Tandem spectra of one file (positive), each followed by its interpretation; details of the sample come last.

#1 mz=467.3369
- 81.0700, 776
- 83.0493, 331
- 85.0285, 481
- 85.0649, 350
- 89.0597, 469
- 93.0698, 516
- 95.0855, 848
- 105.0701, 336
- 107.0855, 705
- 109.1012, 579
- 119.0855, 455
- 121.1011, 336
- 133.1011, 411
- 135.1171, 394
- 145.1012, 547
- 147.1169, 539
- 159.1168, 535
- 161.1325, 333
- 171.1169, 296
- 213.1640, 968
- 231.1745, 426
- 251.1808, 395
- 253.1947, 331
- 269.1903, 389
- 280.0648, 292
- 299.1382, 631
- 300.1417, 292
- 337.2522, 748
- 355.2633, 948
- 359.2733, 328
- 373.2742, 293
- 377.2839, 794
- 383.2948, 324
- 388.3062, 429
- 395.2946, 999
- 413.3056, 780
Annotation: The ion is C27H47O6+. Class: Steroids and steroid derivatives. Retention time: 256 s.

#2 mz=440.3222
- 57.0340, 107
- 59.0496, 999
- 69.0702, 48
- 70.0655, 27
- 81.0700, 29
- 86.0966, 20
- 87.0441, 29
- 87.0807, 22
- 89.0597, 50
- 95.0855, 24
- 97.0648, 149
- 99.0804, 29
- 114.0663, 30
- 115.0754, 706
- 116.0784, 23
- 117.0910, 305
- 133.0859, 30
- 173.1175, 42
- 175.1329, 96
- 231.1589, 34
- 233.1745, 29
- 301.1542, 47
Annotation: C21H46NO8+; most likely C21H42O8 as [M+NH4]+. No structure assigned. Class: Organooxygen compounds. Retention time: 257 s.
Candidates for C21H42O8 [M+NH4]+, with the chance of each: 0.10 CC(O)COC(C)COC(C)COC(C)COC(C)COC(C)COCC1CO1 (in silico) | 0.03 CC(=O)COC(C)COC(C)COC(C)COC(C)COC(C)COC(C)CO (in silico) | 0.87 other

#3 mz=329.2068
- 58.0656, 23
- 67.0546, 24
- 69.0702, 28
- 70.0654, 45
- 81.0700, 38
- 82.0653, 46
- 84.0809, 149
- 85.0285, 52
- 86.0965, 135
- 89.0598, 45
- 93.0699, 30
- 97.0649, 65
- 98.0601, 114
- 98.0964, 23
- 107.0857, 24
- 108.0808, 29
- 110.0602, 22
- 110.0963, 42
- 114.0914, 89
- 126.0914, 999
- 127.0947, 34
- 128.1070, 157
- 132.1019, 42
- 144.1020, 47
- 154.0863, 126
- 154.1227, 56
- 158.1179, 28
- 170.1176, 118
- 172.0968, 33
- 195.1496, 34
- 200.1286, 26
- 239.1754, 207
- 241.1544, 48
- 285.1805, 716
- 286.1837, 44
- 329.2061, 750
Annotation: The ion is C16H29N2O5+. Retention time: 257 s.

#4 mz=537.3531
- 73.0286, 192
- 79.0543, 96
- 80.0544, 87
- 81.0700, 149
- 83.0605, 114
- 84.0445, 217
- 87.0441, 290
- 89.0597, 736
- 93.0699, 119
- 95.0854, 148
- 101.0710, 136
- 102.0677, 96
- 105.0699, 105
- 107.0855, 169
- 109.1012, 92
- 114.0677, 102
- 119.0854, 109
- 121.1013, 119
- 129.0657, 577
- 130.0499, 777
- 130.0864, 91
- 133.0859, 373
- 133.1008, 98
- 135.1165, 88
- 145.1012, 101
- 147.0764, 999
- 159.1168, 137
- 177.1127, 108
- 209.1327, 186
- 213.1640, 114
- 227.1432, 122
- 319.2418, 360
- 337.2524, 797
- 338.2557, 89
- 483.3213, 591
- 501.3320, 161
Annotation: Formula C29H48N2O7, ion [M+H]+. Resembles Gln-CA (CC(CCC(=O)NC(CCC(N)=O)C(=O)O)C1CCC2C3C(O)CC4CC(O)CCC4(C)C3CC(O)C12C) but not peak for peak; possibly an isomer. The spectrum does not separate it from Gln-aMCA (CC(CCC(=O)NC(CCC(N)=O)C(=O)O)C1CCC2C3C(O)C(O)C4CC(O)CCC4(C)C3CCC12C). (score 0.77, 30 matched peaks). Retention time: 258 s.

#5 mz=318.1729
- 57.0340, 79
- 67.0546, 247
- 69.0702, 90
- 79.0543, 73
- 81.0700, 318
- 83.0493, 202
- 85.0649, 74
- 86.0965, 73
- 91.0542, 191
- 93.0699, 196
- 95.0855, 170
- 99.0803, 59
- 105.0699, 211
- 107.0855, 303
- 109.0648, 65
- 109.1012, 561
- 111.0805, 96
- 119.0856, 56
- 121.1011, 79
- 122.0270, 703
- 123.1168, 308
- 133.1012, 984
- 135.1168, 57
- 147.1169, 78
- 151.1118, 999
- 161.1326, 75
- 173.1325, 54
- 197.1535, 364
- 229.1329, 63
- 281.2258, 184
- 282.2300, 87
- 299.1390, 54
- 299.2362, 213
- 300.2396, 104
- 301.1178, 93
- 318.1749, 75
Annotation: C15H28NO4S+; most likely C15H27NO4S as [M+H]+. No structure assigned. Class: Carboxylic acids and derivatives. Retention time: 258 s.

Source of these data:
Species: Homo sapiens
MS platform: Q Exactive
Study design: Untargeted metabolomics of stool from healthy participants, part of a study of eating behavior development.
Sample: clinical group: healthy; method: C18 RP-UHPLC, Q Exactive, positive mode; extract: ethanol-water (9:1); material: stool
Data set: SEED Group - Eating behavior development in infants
